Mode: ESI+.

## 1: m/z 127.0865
127.087  100 <C6H11N2O+ (precursor)>, 110.060  19 <C6H8NO+>, 109.076  13 <C6H9N2+>, 109.040  9, 109.029  3, 108.044  45, 100.076  9 <C5H10NO+>, 99.092  9 <C5H11N2+>, 99.044  5, 98.060  6 <C5H8NO+>, 86.096  7, 86.060  35 <C4H8NO+>, 85.076  61 <C4H9N2+>, 85.040  38 <C3H5N2O+>, 84.081  21 <C5H10N+>, 84.056  5, 84.045  9 <C4H6NO+>, 82.065  23 <C5H8N+>, 81.045  9 <C4H5N2+>, 81.034  10 <C5H5O+>, 80.050  11 <C5H6N+>, 69.034  23 <C4H5O+>, 68.050  10 <C4H6N+>, 60.045  3 <C2H6NO+>, 59.061  51 <C2H7N2+>, 58.066  15 <C3H8N+>, 57.045  7 <C2H5N2+>, 56.050  3 <C3H6N+>
Interpretation: Composition C6H11N2O+; not identified further. It comes off at 534 s.

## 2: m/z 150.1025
150.102  100 <C8H12N3+ (precursor)>, 134.071  8 <C7H8N3+>, 133.076  18 <C8H9N2+>, 126.066  2, 126.055  5, 123.092  9 <C7H11N2+>, 110.084  20, 110.071  5 <C5H8N3+>, 110.060  8, 109.076  31 <C6H9N2+>, 108.081  3 <C7H10N+>, 108.055  5 <C5H6N3+>, 108.044  2, 107.060  1, 93.045  2 <C5H5N2+>, 91.054  11 <C7H7+>, 87.004  1, 86.060  26, 83.061  7 <C4H7N2+>, 82.065  1, 80.049  2 <C5H6N+>, 69.045  9 <C3H5N2+>, 68.050  9 <C4H6N+>, 67.030  2 <C3H3N2+>, 58.066  4 <C3H8N+>
Interpretation: Composition C8H12N3+; not identified further. It comes off at 564 s.

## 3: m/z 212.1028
212.103  100 <C9H14N3O3+ (precursor)>, 195.094  1, 194.092  28 <C9H12N3O2+>, 166.097  3 <C8H12N3O+>, 164.082  3 <C8H10N3O+>, 136.087  1, 114.066  3 <C4H8N3O+>, 114.055  1, 98.060  1, 86.060  4 <C4H8NO+>, 70.065  4 <C4H8N+>
Interpretation: Likely formula C9H13N3O3 ([M+H]+, ion C9H14N3O3+). It comes off at 555 s.

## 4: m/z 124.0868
124.087  100 <C6H10N3+ (precursor)>, 107.060  1 <C6H7N2+>, 97.076  1 <C5H9N2+>, 96.068  1, 95.060  1 <C5H7N2+>, 83.060  10 <C4H7N2+>, 82.053  5, 81.045  15 <C4H5N2+>, 68.050  1 <C4H6N+>, 56.050  1 <C3H6N+>, 54.034  2 <C3H4N+>
Interpretation: Composition C6H10N3+; not identified further. It comes off at 592 s.

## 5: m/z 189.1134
189.114  100 <C10H13N4+ (precursor)>, 173.081  6 <C9H9N4+>, 172.087  23 <C10H10N3+>, 148.087  19 <C8H10N3+>, 121.972  7, 120.965  5, 107.060  5 <C6H7N2+>
Interpretation: Composition C10H13N4+; not identified further. It comes off at 573 s.

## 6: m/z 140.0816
140.082  81 <C6H10N3O+ (precursor)>, 124.075  4, 122.071  66 <C6H8N3+>, 121.039  12, 116.972  24, 99.055  26 <C4H7N2O+>, 98.071  100 <C4H8N3+>, 97.076  3, 97.063  3, 95.060  38 <C5H7N2+>, 72.044  3, 71.060  3, 59.061  4, 58.029  6 <C2H4NO+>, 57.045  5 <C2H5N2+>
Interpretation: Likely formula C6H9N3O ([M+H]+, ion C6H10N3O+). It comes off at 596 s.

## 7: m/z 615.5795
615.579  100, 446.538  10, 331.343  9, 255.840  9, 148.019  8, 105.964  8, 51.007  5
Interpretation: Unknown. It comes off at 584 s.

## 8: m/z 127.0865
127.087  100 <C6H11N2O+ (precursor)>, 110.060  10 <C6H8NO+>, 109.076  9 <C6H9N2+>, 109.048  2, 108.044  22, 99.092  9 <C5H11N2+>, 86.096  7, 86.060  17 <C4H8NO+>, 86.035  2, 85.076  65 <C4H9N2+>, 85.051  6, 85.040  26 <C3H5N2O+>, 84.081  10 <C5H10N+>, 84.044  4 <C4H6NO+>, 82.065  11 <C5H8N+>, 81.045  7 <C4H5N2+>, 69.034  25 <C4H5O+>, 68.050  11 <C4H6N+>, 60.045  5 <C2H6NO+>, 59.061  69 <C2H7N2+>, 58.066  18 <C3H8N+>, 57.045  3 <C2H5N2+>
Interpretation: Composition C6H11N2O+; not identified further. It comes off at 564 s.

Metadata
Organism or sample type: Homo sapiens
MS platform: Q Exactive
This injection: clinical group: no diabetes, overweight; method: C18 RP-UHPLC, positive mode, Q Exactive; material: urine
Project: IIN - Seed Urine Data
Tags: Urine, Diabetes, Human
